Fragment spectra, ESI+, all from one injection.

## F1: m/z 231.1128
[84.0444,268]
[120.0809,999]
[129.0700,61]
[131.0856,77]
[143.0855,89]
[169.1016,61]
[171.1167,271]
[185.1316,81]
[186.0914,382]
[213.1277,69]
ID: Ion formula C13H15N2O2+; adduct and structure open. Confidence 1.00. Observed at 501 s. CE 32.
Peaks: 84.0444 = C4H6NO+ (loss of C9H9NO); 120.0809 = C8H10N+ (loss of C5H5NO2); 129.0700 = C10H9+ (loss of C3H6N2O2); 131.0856 = C10H11+ (loss of C3H4N2O2); 143.0855 = C11H11+ (loss of C2H4N2O2); 186.0914 = C12H12NO+ (loss of CH3NO)
Candidates, with the chance of each: 4-amino-5-(2,3-dihydroindol-1-yl)-5-oxopentanoic acid, NC(CCC(=O)O)C(=O)N1CCc2ccccc21 as [M+H-H2O]+ (19%); 3-(1,3-dihydroisoindol-2-yl)piperidine-2,6-dione, O=C1CCC(N2Cc3ccccc3C2)C(=O)N1 as [M+H]+ (8%); O=C1NC2CCC(=O)N2C1Cc1ccccc1 as [M+H]+ (7%); N-(2-hydroxy-2-phenylethyl)-5-oxopyrrolidine-2-carboxamide, O=C1CCC(C(=O)NCC(O)c2ccccc2)N1 as [M+H-H2O]+ (4%); other (62%)

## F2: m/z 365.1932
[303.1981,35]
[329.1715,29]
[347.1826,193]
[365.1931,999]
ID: Likely formula C18H30O6 ([M+Na]+, ion C18H30NaO6+). Confidence 0.96. Observed at 501 s. CE 32.
Peaks: 347.1826 = C18H28NaO5+ (loss of H2O); 365.1931 = C18H30NaO6+ precursor
Candidates for C18H30O6 [M+Na]+, with the chance of each: 2,3-Dinor-6-keto-prostaglandin F1 a, CCCCCC(O)C=CC1C(O)CC(O)C1CC(=O)CCC(=O)O (11%); other (89%)

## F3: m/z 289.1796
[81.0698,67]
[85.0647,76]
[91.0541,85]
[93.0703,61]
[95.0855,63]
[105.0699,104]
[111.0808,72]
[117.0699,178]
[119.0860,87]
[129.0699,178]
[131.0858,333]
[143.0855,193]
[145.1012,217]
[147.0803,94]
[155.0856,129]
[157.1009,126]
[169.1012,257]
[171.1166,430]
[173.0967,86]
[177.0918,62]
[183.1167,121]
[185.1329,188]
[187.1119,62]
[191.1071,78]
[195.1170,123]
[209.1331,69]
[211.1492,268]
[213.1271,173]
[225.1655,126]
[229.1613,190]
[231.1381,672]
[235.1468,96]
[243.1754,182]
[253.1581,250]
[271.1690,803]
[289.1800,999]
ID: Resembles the [M+H]+ spectrum of Ecklonialactone A (CCC1OC(=O)CCCCC=CCC=CC2C1CC1OC12, m/z 291.1955); the precursor differs by -H2. Formula C18H24O3, [M+H]+. Treat the relationship as a lead only. Observed at 501 s. CE 32.
Peaks: 105.0699 = C8H9+ (loss of C10H16O3); 117.0699 = C9H9+ (loss of C9H16O3); 119.0860 = C9H11+ (loss of C9H14O3); 129.0699 = C10H9+ (loss of C8H16O3); 131.0858 = C10H11+ (loss of C8H14O3); 143.0855 = C11H11+ (loss of C7H14O3); 145.1012 = C11H13+ (loss of C7H12O3); 147.0803 = C10H11O+ (loss of C8H14O2); 155.0856 = C12H11+ (loss of C6H14O3); 157.1009 = C12H13+ (loss of C6H12O3); 169.1012 = C13H13+ (loss of C5H12O3); 171.1166 = C13H15+ (loss of C5H10O3); 173.0967 = C12H13O+ (loss of C6H12O2); 177.0918 = C11H13O2+ (loss of C7H12O); 187.1119 = C13H15O+ (loss of C5H10O2); 191.1071 = C12H15O2+ (loss of C6H10O); 209.1331 = C16H17+ (loss of C2H8O3); 211.1492 = C16H19+ (loss of C2H6O3); 213.1271 = C15H17O+ (loss of C3H8O2); 231.1381 = C15H19O2+ (loss of C3H6O); 253.1581 = C18H21O+ (loss of 2 H2O); 271.1690 = C18H23O2+ (loss of H2O); 289.1800 = C18H25O3+ precursor

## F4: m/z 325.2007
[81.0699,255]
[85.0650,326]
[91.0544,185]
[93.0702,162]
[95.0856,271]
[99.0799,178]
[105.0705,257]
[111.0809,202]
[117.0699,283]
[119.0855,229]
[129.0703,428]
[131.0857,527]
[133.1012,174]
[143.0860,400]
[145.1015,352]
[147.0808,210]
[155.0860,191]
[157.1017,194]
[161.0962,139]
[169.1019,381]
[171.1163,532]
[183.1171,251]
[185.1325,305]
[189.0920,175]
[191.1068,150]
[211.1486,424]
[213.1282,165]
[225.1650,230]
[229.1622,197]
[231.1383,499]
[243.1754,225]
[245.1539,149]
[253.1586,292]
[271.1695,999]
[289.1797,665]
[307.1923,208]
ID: Ion formula C18H29O5+; adduct and structure open. Confidence 0.99. Observed at 501 s. CE 32.
Peaks: 81.0699 = C6H9+; 85.0650 = C5H9O+; 91.0544 = C7H7+; 93.0702 = C7H9+; 95.0856 = C7H11+; 99.0799 = C6H11O+; 105.0705 = C8H9+; 111.0809 = C7H11O+; 117.0699 = C9H9+; 119.0855 = C9H11+; 129.0703 = C10H9+ (loss of C8H20O5); 131.0857 = C10H11+ (loss of C8H18O5); 133.1012 = C10H13+ (loss of C8H16O5); 143.0860 = C11H11+ (loss of C7H18O5); 145.1015 = C11H13+ (loss of C7H16O5); 147.0808 = C10H11O+ (loss of C8H18O4); 155.0860 = C12H11+ (loss of C6H18O5); 157.1017 = C12H13+ (loss of C6H16O5); 161.0962 = C11H13O+ (loss of C7H16O4); 169.1019 = C13H13+ (loss of C5H16O5); 171.1163 = C13H15+ (loss of C5H14O5); 191.1068 = C12H15O2+ (loss of C6H14O3); 211.1486 = C16H19+ (loss of C2H10O5); 213.1282 = C15H17O+ (loss of C3H12O4); 231.1383 = C15H19O2+ (loss of C3H10O3); 243.1754 = C17H23O+ (loss of CH6O4); 245.1539 = C16H21O2+ (loss of C2H8O3); 253.1586 = C18H21O+ (loss of H8O4); 271.1695 = C18H23O2+ (loss of 3 H2O); 289.1797 = C18H25O3+ (loss of 2 H2O)

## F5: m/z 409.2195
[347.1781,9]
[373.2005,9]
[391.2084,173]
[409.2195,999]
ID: Likely formula C20H34O7 ([M+Na]+, ion C20H34NaO7+). Confidence 0.96. Observed at 502 s. CE 32.
Peaks: 391.2084 = C20H32NaO6+ (loss of H2O); 409.2195 = C20H34NaO7+ precursor
Candidates for C20H34O7 [M+Na]+, with the chance of each: Rhodojaponin VI, CC1(O)CC23CC(O)C4(O)C(C(O)C(O)C4(C)C)C(C)(O)C2CCC1C3O (12%); CC(O)CCCC(O)C=CC1C(O)CC(O)C1CC(=O)CCCCC(=O)O (11%); Kalmitoxin I, CC1(O)CC23C(O)C1CCC2C(C)(O)C1CC(O)C(C)(C)C1(O)C(O)C3O (5%); other (72%)

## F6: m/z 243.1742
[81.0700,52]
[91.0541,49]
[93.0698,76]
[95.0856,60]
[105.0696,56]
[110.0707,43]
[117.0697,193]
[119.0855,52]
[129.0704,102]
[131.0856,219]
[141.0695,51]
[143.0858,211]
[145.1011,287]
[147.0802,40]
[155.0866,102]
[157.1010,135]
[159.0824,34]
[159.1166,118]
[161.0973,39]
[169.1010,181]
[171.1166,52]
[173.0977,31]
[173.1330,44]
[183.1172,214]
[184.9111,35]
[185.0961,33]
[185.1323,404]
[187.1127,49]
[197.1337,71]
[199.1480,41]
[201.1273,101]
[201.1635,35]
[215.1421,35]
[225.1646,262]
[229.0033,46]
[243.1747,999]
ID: Ion formula C17H23O+; adduct and structure open. Confidence 1.00. Observed at 502 s. CE 32.
Peaks: 81.0700 = C6H9+ (loss of C11H14O); 91.0541 = C7H7+ (loss of C10H16O); 93.0698 = C7H9+ (loss of C10H14O); 95.0856 = C7H11+ (loss of C10H12O); 105.0696 = C8H9+ (loss of C9H14O); 117.0697 = C9H9+ (loss of C8H14O); 119.0855 = C9H11+ (loss of C8H12O); 129.0704 = C10H9+ (loss of C7H14O); 131.0856 = C10H11+ (loss of C7H12O); 141.0695 = C11H9+ (loss of C6H14O); 143.0858 = C11H11+ (loss of C6H12O); 145.1011 = C11H13+ (loss of C6H10O); 147.0802 = C10H11O+ (loss of C7H12); 155.0866 = C12H11+ (loss of C5H12O); 157.1010 = C12H13+ (loss of C5H10O); 159.1166 = C12H15+ (loss of C5H8O); 169.1010 = C13H13+ (loss of C4H10O); 171.1166 = C13H15+ (loss of C4H8O); 173.1330 = C13H17+ (loss of C4H6O); 183.1172 = C14H15+ (loss of C3H8O); 185.0961 = C13H13O+ (loss of C4H10); 185.1323 = C14H17+ (loss of C3H6O); 187.1127 = C13H15O+ (loss of C4H8); 199.1480 = C15H19+ (loss of C2H4O); 201.1273 = C14H17O+ (loss of C3H6); 201.1635 = C15H21+ (loss of C2H2O); 225.1646 = C17H21+ (loss of H2O); 243.1747 = C17H23O+ precursor

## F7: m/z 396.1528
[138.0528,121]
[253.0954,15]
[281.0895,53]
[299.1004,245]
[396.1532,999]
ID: Likely formula C19H23N3O5 ([M+Na]+, ion C19H23N3NaO5+). Confidence 0.98. Observed at 502 s. CE 32.
Peaks: 138.0528 = C5H9NNaO2+; 253.0954 = C13H14N2NaO2+ (loss of C6H9NO3); 281.0895 = C14H14N2NaO3+ (loss of C5H9NO2); 299.1004 = C14H16N2NaO4+ (loss of C5H7NO); 396.1532 = C19H23N3NaO5+ precursor
Candidates for C19H23N3O5 [M+Na]+, with the chance of each: O=C1CCC(C(=O)NC(Cc2ccccc2)C(=O)N2CCCC2C(=O)O)N1 (48%); CC(C)CC(C(=O)N1CCCC1C(=O)O)n1c(O)nc2ccccc2c1=O (5%); other (47%)

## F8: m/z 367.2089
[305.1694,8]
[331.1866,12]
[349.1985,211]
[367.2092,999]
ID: Likely formula C18H32O6 ([M+Na]+, ion C18H32NaO6+). Confidence 0.96. Observed at 506 s. CE 32.
Peaks: 349.1985 = C18H30NaO5+ (loss of H2O); 367.2092 = C18H32NaO6+ precursor

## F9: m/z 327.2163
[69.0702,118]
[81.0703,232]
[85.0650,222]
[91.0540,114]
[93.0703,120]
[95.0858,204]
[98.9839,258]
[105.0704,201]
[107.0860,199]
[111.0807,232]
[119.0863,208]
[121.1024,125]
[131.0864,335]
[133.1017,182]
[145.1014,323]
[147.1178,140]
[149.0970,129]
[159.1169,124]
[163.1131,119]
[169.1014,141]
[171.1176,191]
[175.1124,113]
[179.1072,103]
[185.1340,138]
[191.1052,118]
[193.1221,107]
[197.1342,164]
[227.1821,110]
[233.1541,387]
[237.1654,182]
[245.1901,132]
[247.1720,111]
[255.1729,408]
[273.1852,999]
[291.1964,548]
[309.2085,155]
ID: Likely formula C18H30O5 ([M+H]+, ion C18H31O5+). Confidence 0.92. Observed at 506 s. CE 32.
Peaks: 69.0702 = C5H9+; 81.0703 = C6H9+; 85.0650 = C5H9O+; 91.0540 = C7H7+; 93.0703 = C7H9+; 95.0858 = C7H11+; 105.0704 = C8H9+; 107.0860 = C8H11+; 111.0807 = C7H11O+; 119.0863 = C9H11+; 131.0864 = C10H11+ (loss of C8H20O5); 133.1017 = C10H13+ (loss of C8H18O5); 145.1014 = C11H13+ (loss of C7H18O5); 147.1178 = C11H15+ (loss of C7H16O5); 149.0970 = C10H13O+ (loss of C8H18O4); 159.1169 = C12H15+ (loss of C6H16O5); 169.1014 = C13H13+ (loss of C5H18O5); 171.1176 = C13H15+ (loss of C5H16O5); 175.1124 = C12H15O+ (loss of C6H16O4); 179.1072 = C11H15O2+ (loss of C7H16O3); 193.1221 = C12H17O2+ (loss of C6H14O3); 233.1541 = C15H21O2+ (loss of C3H10O3); 245.1901 = C17H25O+ (loss of CH6O4); 273.1852 = C18H25O2+ (loss of 3 H2O); 291.1964 = C18H27O3+ (loss of 2 H2O)

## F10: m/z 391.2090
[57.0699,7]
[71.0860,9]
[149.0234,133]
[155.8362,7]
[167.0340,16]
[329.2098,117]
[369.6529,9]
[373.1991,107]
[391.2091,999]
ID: Likely formula C20H32O6 ([M+Na]+, ion C20H32NaO6+). Confidence 0.96. Observed at 514 s. CE 32.
Peaks: 57.0699 = C4H9+; 71.0860 = C5H11+; 149.0234 = C8H5O3+; 167.0340 = C8H7O4+; 329.2098 = C19H30NaO3+ (loss of CH2O3); 373.1991 = C20H30NaO5+ (loss of H2O); 391.2091 = C20H32NaO6+ precursor

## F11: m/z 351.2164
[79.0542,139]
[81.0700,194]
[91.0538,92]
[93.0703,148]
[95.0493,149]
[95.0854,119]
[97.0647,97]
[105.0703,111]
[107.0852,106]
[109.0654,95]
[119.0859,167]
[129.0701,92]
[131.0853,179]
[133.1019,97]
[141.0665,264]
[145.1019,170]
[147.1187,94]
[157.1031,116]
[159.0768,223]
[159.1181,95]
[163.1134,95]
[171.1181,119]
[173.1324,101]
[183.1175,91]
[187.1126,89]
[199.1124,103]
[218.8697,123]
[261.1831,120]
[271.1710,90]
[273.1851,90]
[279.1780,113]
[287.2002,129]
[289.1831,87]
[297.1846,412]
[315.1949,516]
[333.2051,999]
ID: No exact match. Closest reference: PGB1, CCCCCC(O)C=CC1=C(CCCCCCC(=O)O)C(=O)CC1 ([M+H]+ 337.2373), shifted by +13.9793 (+O -H2). Likely C20H30O5, observed as [M+H]+. The link is tentative. Observed at 518 s. CE 32.
Peaks: 79.0542 = C6H7+; 81.0700 = C6H9+; 91.0538 = C7H7+; 93.0703 = C7H9+; 95.0493 = C6H7O+; 95.0854 = C7H11+; 97.0647 = C6H9O+; 105.0703 = C8H9+; 107.0852 = C8H11+; 109.0654 = C7H9O+; 119.0859 = C9H11+; 129.0701 = C10H9+; 131.0853 = C10H11+; 133.1019 = C10H13+; 145.1019 = C11H13+; 187.1126 = C13H15O+ (loss of C7H16O4); 273.1851 = C18H25O2+ (loss of C2H6O3); 287.2002 = C19H27O2+ (loss of CH2O2 + H2O); 297.1846 = C20H25O2+ (loss of 3 H2O); 315.1949 = C20H27O3+ (loss of 2 H2O); 333.2051 = C20H29O4+ (loss of H2O)

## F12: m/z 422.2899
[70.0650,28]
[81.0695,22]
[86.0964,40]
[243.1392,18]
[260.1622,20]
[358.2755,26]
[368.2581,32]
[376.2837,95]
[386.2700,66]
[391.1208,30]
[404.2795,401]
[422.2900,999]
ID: Ion formula C24H40NO5+; adduct and structure open. Confidence 0.99. Observed at 520 s. CE 32.
Peaks: 70.0650 = C4H8N+; 81.0695 = C6H9+; 86.0964 = C5H12N+; 358.2755 = C23H36NO2+ (loss of CH2O2 + H2O); 368.2581 = C24H34NO2+ (loss of 3 H2O); 376.2837 = C23H38NO3+ (loss of CH2O2); 386.2700 = C24H36NO3+ (loss of 2 H2O); 404.2795 = C24H38NO4+ (loss of H2O); 422.2900 = C24H40NO5+ precursor

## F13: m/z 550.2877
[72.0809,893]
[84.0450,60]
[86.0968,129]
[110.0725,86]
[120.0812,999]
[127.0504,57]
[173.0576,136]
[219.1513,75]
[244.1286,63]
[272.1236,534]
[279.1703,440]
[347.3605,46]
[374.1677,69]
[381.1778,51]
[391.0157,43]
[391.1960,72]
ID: Likely formula C26H39N5O8 ([M+H]+, ion C26H40N5O8+). Confidence 0.94. Observed at 524 s. CE 32.
Peaks: 72.0809 = C4H10N+; 84.0450 = C4H6NO+; 86.0968 = C5H12N+; 120.0812 = C8H10N+; 127.0504 = C5H7N2O2+; 173.0576 = C9H7N3O+•; 244.1286 = C10H18N3O4+; 272.1236 = C11H18N3O5+; 279.1703 = C15H23N2O3+; 374.1677 = C14H24N5O7+ (loss of C12H16O); 381.1778 = C17H25N4O6+ (loss of C9H15NO2)

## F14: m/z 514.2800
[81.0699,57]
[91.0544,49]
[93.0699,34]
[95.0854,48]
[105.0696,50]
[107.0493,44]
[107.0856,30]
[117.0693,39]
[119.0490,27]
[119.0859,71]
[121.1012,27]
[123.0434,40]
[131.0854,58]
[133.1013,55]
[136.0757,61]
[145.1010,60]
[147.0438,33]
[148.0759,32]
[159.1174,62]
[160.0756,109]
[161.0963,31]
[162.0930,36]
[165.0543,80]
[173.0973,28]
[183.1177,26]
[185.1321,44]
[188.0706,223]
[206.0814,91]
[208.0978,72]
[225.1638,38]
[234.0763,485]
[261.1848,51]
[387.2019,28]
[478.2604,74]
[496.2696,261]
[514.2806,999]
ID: Best ion formula, uncertain: C29H40NO7+. Confidence 0.77. Observed at 524 s. CE 32.
Peaks: 81.0699 = C6H9+; 91.0544 = C7H7+; 93.0699 = C7H9+; 95.0854 = C7H11+; 105.0696 = C8H9+; 107.0493 = C7H7O+; 107.0856 = C8H11+; 117.0693 = C9H9+; 119.0490 = C8H7O+; 119.0859 = C9H11+; 121.1012 = C9H13+; 123.0434 = C7H7O2+; 131.0854 = C10H11+; 133.1013 = C10H13+; 136.0757 = C8H10NO+; 145.1010 = C11H13+; 147.0438 = C9H7O2+; 148.0759 = C9H10NO+; 159.1174 = C12H15+; 160.0756 = C10H10NO+; 161.0963 = C11H13O+; 165.0543 = C9H9O3+; 183.1177 = C14H15+; 185.1321 = C14H17+; 188.0706 = C11H10NO2+; 206.0814 = C11H12NO3+; 208.0978 = C11H14NO3+; 225.1638 = C17H21+; 234.0763 = C12H12NO4+; 261.1848 = C17H25O2+; 478.2604 = C29H36NO5+ (loss of 2 H2O); 496.2696 = C29H38NO6+ (loss of H2O); 514.2806 = C29H40NO7+ precursor

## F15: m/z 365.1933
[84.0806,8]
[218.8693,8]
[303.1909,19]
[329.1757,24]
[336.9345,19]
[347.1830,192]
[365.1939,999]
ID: Likely formula C18H30O6 ([M+Na]+, ion C18H30NaO6+). Confidence 0.96. Observed at 525 s. CE 32.
Peaks: 347.1830 = C18H28NaO5+ (loss of H2O); 365.1939 = C18H30NaO6+ precursor
Candidates for C18H30O6 [M+Na]+, with the chance of each: 2,3-Dinor-6-keto-prostaglandin F1 a, CCCCCC(O)C=CC1C(O)CC(O)C1CC(=O)CCC(=O)O (35%); 2,3-Dinor-TXB2 (LMFA03030003), CCCCCC(O)C=CC1OC(O)CC(O)C1CC=CCC(=O)O (14%); CCCCCC(C=CC1C(O)CC(=O)C1CCCCC(=O)O)OO (3%); other (48%)

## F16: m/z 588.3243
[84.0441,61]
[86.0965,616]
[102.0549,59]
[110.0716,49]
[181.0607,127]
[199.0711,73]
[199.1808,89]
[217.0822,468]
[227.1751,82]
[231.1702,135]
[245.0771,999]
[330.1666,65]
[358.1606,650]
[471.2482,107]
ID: Likely formula C26H45N5O10 ([M+H]+, ion C26H46N5O10+). Confidence 0.99. Observed at 525 s. CE 32.
Peaks: 84.0441 = C4H6NO+; 86.0965 = C5H12N+; 102.0549 = C4H8NO2+; 110.0716 = C5H8N3+; 181.0607 = C8H9N2O3+; 199.0711 = C8H11N2O4+; 199.1808 = C11H23N2O+; 217.0822 = C8H13N2O5+; 227.1751 = C12H23N2O2+; 231.1702 = C11H23N2O3+; 245.0771 = C9H13N2O6+; 330.1666 = C14H24N3O6+; 358.1606 = C15H24N3O7+

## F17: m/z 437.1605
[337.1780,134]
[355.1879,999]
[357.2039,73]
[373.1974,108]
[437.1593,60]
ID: Likely formula C20H30O7S ([M+Na]+, ion C20H30NaO7S+). Confidence 0.96. Observed at 525 s. CE 32.
Peaks: 355.1879 = C20H28NaO4+ (loss of H2O3S); 357.2039 = C20H30NaO4+ (loss of SO3); 437.1593 = C20H30NaO7S+ precursor

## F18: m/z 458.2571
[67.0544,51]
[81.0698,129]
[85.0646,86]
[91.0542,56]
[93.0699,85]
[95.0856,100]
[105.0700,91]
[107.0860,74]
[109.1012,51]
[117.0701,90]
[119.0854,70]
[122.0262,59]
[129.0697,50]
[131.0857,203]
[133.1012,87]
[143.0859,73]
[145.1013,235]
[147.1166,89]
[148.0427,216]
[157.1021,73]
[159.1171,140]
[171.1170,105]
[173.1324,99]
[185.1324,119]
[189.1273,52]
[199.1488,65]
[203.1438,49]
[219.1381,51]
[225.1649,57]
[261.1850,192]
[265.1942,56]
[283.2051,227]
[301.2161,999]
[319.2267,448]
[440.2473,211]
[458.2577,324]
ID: Ion formula C23H40NO6S+; adduct and structure open. Confidence 0.99. Observed at 527 s. CE 32.
Peaks: 67.0544 = C5H7+; 81.0698 = C6H9+; 85.0646 = C5H9O+; 91.0542 = C7H7+; 93.0699 = C7H9+; 95.0856 = C7H11+; 105.0700 = C8H9+; 107.0860 = C8H11+; 109.1012 = C8H13+; 117.0701 = C9H9+; 119.0854 = C9H11+; 122.0262 = C3H8NO2S+; 129.0697 = C10H9+; 131.0857 = C10H11+; 133.1012 = C10H13+; 143.0859 = C11H11+; 145.1013 = C11H13+; 147.1166 = C11H15+; 148.0427 = C5H10NO2S+; 157.1021 = C12H13+; 159.1171 = C12H15+; 171.1170 = C13H15+; 173.1324 = C13H17+; 185.1324 = C14H17+; 189.1273 = C13H17O+; 199.1488 = C15H19+; 203.1438 = C14H19O+; 219.1381 = C14H19O2+; 225.1649 = C17H21+; 261.1850 = C17H25O2+ (loss of C6H15NO4S); 283.2051 = C20H27O+ (loss of C3H13NO5S); 301.2161 = C20H29O2+ (loss of C3H11NO4S); 319.2267 = C20H31O3+ (loss of C3H9NO3S); 440.2473 = C23H38NO5S+ (loss of H2O); 458.2577 = C23H40NO6S+ precursor

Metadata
Organism or sample type: Homo sapiens
Mass spectrometer: Thermo Q Exactive HF-X Orbitrap
Sample: birth outcome: Live birth; clinical group: low semen quality; material: seminal plasma; chromatography: Reversed phase; Acquity UPLC HSS T3 C18 (100 x 2.1mm, 1.8um)
Study: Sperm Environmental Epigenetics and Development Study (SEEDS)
